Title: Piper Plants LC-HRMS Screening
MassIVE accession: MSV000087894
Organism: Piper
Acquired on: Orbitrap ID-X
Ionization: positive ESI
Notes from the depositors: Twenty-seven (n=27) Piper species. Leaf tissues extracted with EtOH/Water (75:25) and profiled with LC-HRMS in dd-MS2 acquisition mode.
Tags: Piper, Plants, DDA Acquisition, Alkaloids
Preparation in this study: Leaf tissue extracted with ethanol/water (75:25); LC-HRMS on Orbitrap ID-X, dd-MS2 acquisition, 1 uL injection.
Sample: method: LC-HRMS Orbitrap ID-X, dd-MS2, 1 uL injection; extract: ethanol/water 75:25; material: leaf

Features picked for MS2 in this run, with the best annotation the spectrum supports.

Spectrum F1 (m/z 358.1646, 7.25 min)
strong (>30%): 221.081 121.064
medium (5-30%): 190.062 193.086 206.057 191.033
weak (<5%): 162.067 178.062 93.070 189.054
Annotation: The ion is C20H24NO5+. Likely class: Cinnamic acids and derivatives.
Annotated peaks: 221.081 = C12H13O4+ | 206.057 = C11H10O4+• | 193.086 = C11H13O3+ | 191.033 = C10H7O4+ | 190.062 = C11H10O3+• | 121.064 = C8H9O+

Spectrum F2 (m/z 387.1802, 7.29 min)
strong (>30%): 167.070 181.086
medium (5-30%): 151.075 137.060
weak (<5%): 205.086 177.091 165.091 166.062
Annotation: The ion is C22H27O6+.
Annotated peaks: 181.086 = C10H13O3+ | 167.070 = C9H11O3+ | 151.075 = C9H11O2+ | 137.060 = C8H9O2+

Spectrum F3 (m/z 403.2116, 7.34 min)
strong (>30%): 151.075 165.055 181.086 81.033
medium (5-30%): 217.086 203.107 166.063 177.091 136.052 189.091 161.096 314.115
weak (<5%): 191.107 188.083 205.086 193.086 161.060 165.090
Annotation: The ion is C23H31O6+.
Annotated peaks: 217.086 = C13H13O3+ | 203.107 = C13H15O2+ | 191.107 = C12H15O2+ | 189.091 = C12H13O2+ | 181.086 = C10H13O3+ | 177.091 = C11H13O2+ | 165.055 = C9H9O3+ | 161.096 = C11H13O+ | 151.075 = C9H11O2+ | 81.033 = C5H5O+

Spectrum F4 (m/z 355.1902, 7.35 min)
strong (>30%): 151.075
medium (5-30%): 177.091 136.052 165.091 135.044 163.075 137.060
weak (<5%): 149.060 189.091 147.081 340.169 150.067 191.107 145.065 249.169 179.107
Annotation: The ion is C22H27O4+.
Annotated peaks: 177.091 = C11H13O2+ | 165.091 = C10H13O2+ | 163.075 = C10H11O2+ | 151.075 = C9H11O2+ | 149.060 = C9H9O2+ | 137.060 = C8H9O2+ | 136.052 = C8H8O2+• | 135.044 = C8H7O2+

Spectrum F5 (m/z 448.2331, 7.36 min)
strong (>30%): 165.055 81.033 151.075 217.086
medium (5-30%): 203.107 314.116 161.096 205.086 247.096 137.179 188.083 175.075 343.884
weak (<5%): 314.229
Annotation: Likely formula C24H30O7 ([M+NH4]+, ion C24H34NO7+).
Annotated peaks: 247.096 = C14H15O4+ | 217.086 = C13H13O3+ | 205.086 = C12H13O3+ | 203.107 = C13H15O2+ | 175.075 = C11H11O2+ | 165.055 = C9H9O3+ | 161.096 = C11H13O+ | 151.075 = C9H11O2+ | 81.033 = C5H5O+

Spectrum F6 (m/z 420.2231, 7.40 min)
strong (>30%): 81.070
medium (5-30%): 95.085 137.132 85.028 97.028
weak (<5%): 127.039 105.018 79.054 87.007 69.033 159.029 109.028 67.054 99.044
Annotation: Likely formula C19H30O9 ([M+NH4]+, ion C19H34NO9+).
Chance of each structure for C19H30O9 [M+NH4]+: C=CC(C)(CCC=C(C)C)OC1OC(COC(=O)CC(=O)O)C(O)C(O)C1O: 0.44 | CC(C)=CCCC(C)=CCOC1OC(COC(=O)CC(=O)O)C(O)C(O)C1O: 0.33 | other: 0.23
Annotated peaks: 137.132 = C10H17+ | 127.039 = C6H7O3+ | 105.018 = C3H5O4+ | 97.028 = C5H5O2+ | 95.085 = C7H11+ | 85.028 = C4H5O2+ | 81.070 = C6H9+ | 79.054 = C6H7+

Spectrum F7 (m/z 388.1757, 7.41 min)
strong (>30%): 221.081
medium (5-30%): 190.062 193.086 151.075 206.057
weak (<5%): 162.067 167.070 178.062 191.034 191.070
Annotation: Level 3: related to the [M+H]+ ion of n-feruloyl-3-methoxytyramine, COc1cc(C=CC(O)=NCCc2ccc(O)c(OC)c2)ccc1O, with +C2H4O (+44.0262 Da). Likely C21H25NO6, observed as [M+H]+. Treat the relationship as a lead only.
Annotated peaks: 221.081 = C12H13O4+ | 193.086 = C11H13O3+ | 190.062 = C11H10O3+• | 151.075 = C9H11O2+

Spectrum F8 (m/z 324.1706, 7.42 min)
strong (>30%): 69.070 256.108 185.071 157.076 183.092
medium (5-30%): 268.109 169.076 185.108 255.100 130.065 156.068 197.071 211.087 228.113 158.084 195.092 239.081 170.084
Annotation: [M+H]+, C19H21N3O2, C=CC(C)(C)c1[nH]c2ccccc2c1C=C1NC(=O)C(C)NC1=O, neoechinulin A [level 2] The isomer C=CC(C)(C)c1[nH]c2ccccc2c1Cc1[nH]c(=O)c(C)nc1O fits about as well. Compound class: Organic acids and derivatives > Carboxylic acids and derivatives.
Annotated peaks: 268.109 = C15H14N3O2+ | 256.108 = C14H14N3O2+ | 255.100 = C14H13N3O2+• | 239.081 = C14H11N2O2+ | 228.113 = C13H14N3O+ | 211.087 = C13H11N2O+ | 197.071 = C12H9N2O+ | 195.092 = C13H11N2+ | 185.108 = C12H13N2+ | 185.071 = C11H9N2O+ | 183.092 = C12H11N2+ | 169.076 = C11H9N2+ | 158.084 = C10H10N2+• | 157.076 = C10H9N2+ | 156.068 = C10H8N2+• | 130.065 = C9H8N+ | 69.070 = C5H9+
